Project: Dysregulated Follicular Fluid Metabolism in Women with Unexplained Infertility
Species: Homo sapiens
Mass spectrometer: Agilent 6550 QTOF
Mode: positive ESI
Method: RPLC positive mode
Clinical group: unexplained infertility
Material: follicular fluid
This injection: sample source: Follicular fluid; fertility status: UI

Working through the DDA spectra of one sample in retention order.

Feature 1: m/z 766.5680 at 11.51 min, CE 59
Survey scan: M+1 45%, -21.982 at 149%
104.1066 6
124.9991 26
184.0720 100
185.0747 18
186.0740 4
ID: The ion is C44H81NO7P+. Likely class: Glycerophospholipids. Confidence 1.00.
Peaks:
  m/z 184.0720 C5H15NO4P+
  m/z 124.9991 C2H6O4P+
  m/z 104.1066 C5H14NO+

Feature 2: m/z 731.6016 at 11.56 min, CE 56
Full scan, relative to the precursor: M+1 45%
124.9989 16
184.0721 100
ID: SM 36:1;O2, C41H83N2O6P, [M+H]+; sphingomyelin by its class-specific fragments.
Peaks:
  m/z 184.0721 C5H15NO4P+
  m/z 124.9989 C2H6O4P+

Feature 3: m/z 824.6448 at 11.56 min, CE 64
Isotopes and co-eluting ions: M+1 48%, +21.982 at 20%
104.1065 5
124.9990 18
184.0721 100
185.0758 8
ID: Lipid: PC O-40:4 (C48H90NO7P, [M+H]+).
Peaks:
  m/z 184.0721 C5H15NO4P+
  m/z 124.9990 C2H6O4P+
  m/z 104.1065 C5H14NO+

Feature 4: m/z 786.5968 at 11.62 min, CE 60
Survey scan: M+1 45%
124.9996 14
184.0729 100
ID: PC 36:2, C44H84NO8P, [M+H]+; phosphatidylcholine by its class-specific fragments.
Peaks:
  m/z 184.0729 C5H15NO4P+
  m/z 124.9996 C2H6O4P+

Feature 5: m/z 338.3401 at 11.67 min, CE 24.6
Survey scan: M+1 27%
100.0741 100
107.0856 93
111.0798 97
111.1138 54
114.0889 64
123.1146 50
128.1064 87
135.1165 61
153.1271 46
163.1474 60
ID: The ion is C22H44NO+. Confidence 0.97.
Peaks:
  m/z 163.1474 C12H19+ (C10H25NO lost)
  m/z 153.1271 C10H17O+ (C12H27N lost)
  m/z 135.1165 C10H15+
  m/z 128.1064 C7H14NO+
  m/z 111.0798 C7H11O+
  m/z 107.0856 C8H11+
  m/z 100.0741 C5H10NO+

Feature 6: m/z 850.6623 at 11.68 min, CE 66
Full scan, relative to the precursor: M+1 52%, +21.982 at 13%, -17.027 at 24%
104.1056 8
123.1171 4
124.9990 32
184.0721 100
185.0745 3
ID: Lipid: PC O-42:5 (C50H92NO7P, [M+H]+).
Peaks:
  m/z 184.0721 C5H15NO4P+
  m/z 124.9990 C2H6O4P+
  m/z 104.1056 C5H14NO+

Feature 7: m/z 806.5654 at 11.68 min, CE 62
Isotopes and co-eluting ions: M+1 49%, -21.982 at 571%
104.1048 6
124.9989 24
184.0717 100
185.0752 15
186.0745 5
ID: Likely formula C46H80NO8P ([M+H]+, ion C46H81NO8P+). Likely class: Glycerophospholipids. Confidence 0.93.
Peaks:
  m/z 184.0717 C5H15NO4P+
  m/z 124.9989 C2H6O4P+

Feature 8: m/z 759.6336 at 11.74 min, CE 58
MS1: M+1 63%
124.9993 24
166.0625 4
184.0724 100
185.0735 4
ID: SM 38:1;O2, C43H87N2O6P, [M+H]+; sphingomyelin by its class-specific fragments.
Peaks:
  m/z 184.0724 C5H15NO4P+
  m/z 124.9993 C2H6O4P+
